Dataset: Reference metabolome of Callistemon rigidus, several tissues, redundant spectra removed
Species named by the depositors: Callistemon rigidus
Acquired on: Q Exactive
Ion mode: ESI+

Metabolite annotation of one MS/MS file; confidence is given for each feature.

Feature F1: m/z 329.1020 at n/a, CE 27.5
91.055  71 "C7H7+"
95.050  31 "C6H7O+"
98.985  279
103.055  173 "C8H7+"
115.054  31 "C9H7+"
117.070  35 "C9H9+"
123.044  68 "C7H7O2+"
131.049  97 "C9H7O+"
131.085  31 "C10H11+"
133.065  166 "C9H9O+"
135.044  380 "C8H7O2+"
137.060  264 "C8H9O2+"
145.065  113 "C10H9O+"
147.044  41 "C9H7O2+"
149.060  54 "C9H9O2+"
151.039  474 "C8H7O3+"
151.075  86 "C9H11O2+"
159.081  106 "C11H11O+"
161.060  34 "C10H9O2+"
163.076  186 "C10H11O2+"
164.083  73 "C10H12O2+•"
169.050  117 "C8H9O4+"
177.091  48 "C11H13O2+"
182.021  54
187.075  58 "C12H11O2+"
191.070  31 "C11H11O3+"
197.045  44 "C9H9O5+"
205.086  162 "C12H13O3+"
279.101  49
283.097  618 "C17H15O4+"
284.100  46
311.091  120 "C18H15O5+"
311.128  72
313.071  32 "C17H13O6+"
314.078  245 "C17H14O6+•"
329.102  999 "C18H17O6+ precursor"
What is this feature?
Ion C18H17O6+, likely [M+H]+ of C18H16O6; structure open.

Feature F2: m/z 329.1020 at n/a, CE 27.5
69.053  51
91.055  80 "C7H7+"
95.050  47 "C6H7O+"
98.985  335
103.055  205 "C8H7+"
117.070  38 "C9H9+"
123.044  93 "C7H7O2+"
131.049  117 "C9H7O+"
131.086  35 "C10H11+"
133.065  165 "C9H9O+"
135.044  397 "C8H7O2+"
137.060  285 "C8H9O2+"
145.065  120 "C10H9O+"
147.044  39 "C9H7O2+"
148.052  40
149.060  60 "C9H9O2+"
151.039  464 "C8H7O3+"
151.075  89 "C9H11O2+"
159.080  112 "C11H11O+"
163.075  207 "C10H11O2+"
164.083  72 "C10H12O2+•"
169.050  116 "C8H9O4+"
177.091  37 "C11H13O2+"
179.071  33 "C10H11O3+"
182.021  47
187.075  71 "C12H11O2+"
197.044  45 "C9H9O5+"
205.086  174 "C12H13O3+"
261.091  37
279.102  56
283.096  601 "C17H15O4+"
284.098  33
311.091  136 "C18H15O5+"
311.128  76
314.078  249 "C17H14O6+•"
329.102  999 "C18H17O6+ precursor"
Annotation?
Ion C18H17O6+, likely [M+H]+ of C18H16O6; structure open.

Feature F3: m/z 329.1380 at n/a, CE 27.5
91.055  202 "C7H7+"
98.985  223
103.055  753 "C8H7+"
107.049  113 "C7H7O+"
115.054  90 "C9H7+"
117.070  120 "C9H9+"
119.050  79 "C8H7O+"
122.037  92
123.044  225 "C7H7O2+"
131.049  428 "C9H7O+"
131.086  131 "C10H11+"
135.081  75 "C9H11O+"
137.060  999 "C8H9O2+"
145.065  376 "C10H9O+"
147.044  167 "C9H7O2+"
148.052  124 "C9H8O2+•"
149.060  178 "C9H9O2+"
151.075  288 "C9H11O2+"
153.055  90 "C8H9O3+"
159.081  395 "C11H11O+"
161.060  89 "C10H9O2+"
163.075  714 "C10H11O2+"
164.084  203 "C10H12O2+•"
167.070  116 "C9H11O3+"
177.091  155 "C11H13O2+"
179.071  119 "C10H11O3+"
187.075  226 "C12H11O2+"
191.070  78 "C11H11O3+"
205.086  685 "C12H13O3+"
233.096  111 "C17H13O+"
253.087  78 "C16H13O3+"
261.091  79 "C18H13O2+"
279.101  125 "C18H15O3+"
311.091  205
311.128  242 "C19H19O4+"
329.138  394 "C19H21O5+ precursor"
Best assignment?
The ion is C19H21O5+.

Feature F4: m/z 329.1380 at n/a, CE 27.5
91.055  241 "C7H7+"
98.985  418
103.055  672 "C8H7+"
107.049  81 "C7H7O+"
115.055  91 "C9H7+"
117.070  119 "C9H9+"
119.049  100 "C8H7O+"
122.036  76
123.044  277 "C7H7O2+"
131.049  457 "C9H7O+"
131.086  134 "C10H11+"
135.080  92 "C9H11O+"
137.060  999 "C8H9O2+"
145.065  420 "C10H9O+"
147.044  145 "C9H7O2+"
148.052  131 "C9H8O2+•"
149.060  218 "C9H9O2+"
151.075  369 "C9H11O2+"
153.055  108 "C8H9O3+"
159.081  404 "C11H11O+"
161.060  132 "C10H9O2+"
163.075  778 "C10H11O2+"
164.083  289 "C10H12O2+•"
167.071  93 "C9H11O3+"
177.091  169 "C11H13O2+"
179.071  114 "C10H11O3+"
187.075  232 "C12H11O2+"
191.071  121 "C11H11O3+"
205.086  714 "C12H13O3+"
233.096  84 "C17H13O+"
253.087  70 "C16H13O3+"
261.091  91 "C18H13O2+"
279.101  186 "C18H15O3+"
285.113  66 "C17H17O4+"
311.127  278
329.137  481 "C19H21O5+ precursor"
Which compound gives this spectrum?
The ion is C19H21O5+.

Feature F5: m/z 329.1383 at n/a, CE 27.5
79.055  32 "C6H7+"
91.055  51 "C7H7+"
93.070  27
94.042  27
98.985  96
103.055  22 "C8H7+"
107.049  24 "C7H7O+"
107.086  23
115.055  24
117.070  42 "C9H9+"
122.036  71
123.044  30
131.049  23 "C9H7O+"
131.086  20
135.080  44 "C9H11O+"
137.060  999 "C8H9O2+"
138.063  22
145.065  25 "C10H9O+"
147.044  49 "C9H7O2+"
149.060  34 "C9H9O2+"
159.080  24
161.060  20 "C10H9O2+"
163.075  271 "C10H11O2+"
164.082  20
175.075  42 "C11H11O2+"
177.091  28 "C11H13O2+"
187.075  23 "C12H11O2+"
205.085  32
299.127  24
311.127  34 "C19H19O4+"
329.138  28 "C19H21O5+ precursor"
Annotation?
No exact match. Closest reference: Secoisolariciresinol, COc1cc(CC(CO)C(CO)Cc2ccc(O)c(OC)c2)ccc1O ([M+H-H2O]+ 345.1697), shifted by -16.0313 (-CH4). That gives C19H21O5+. Treat the relationship as a lead only.
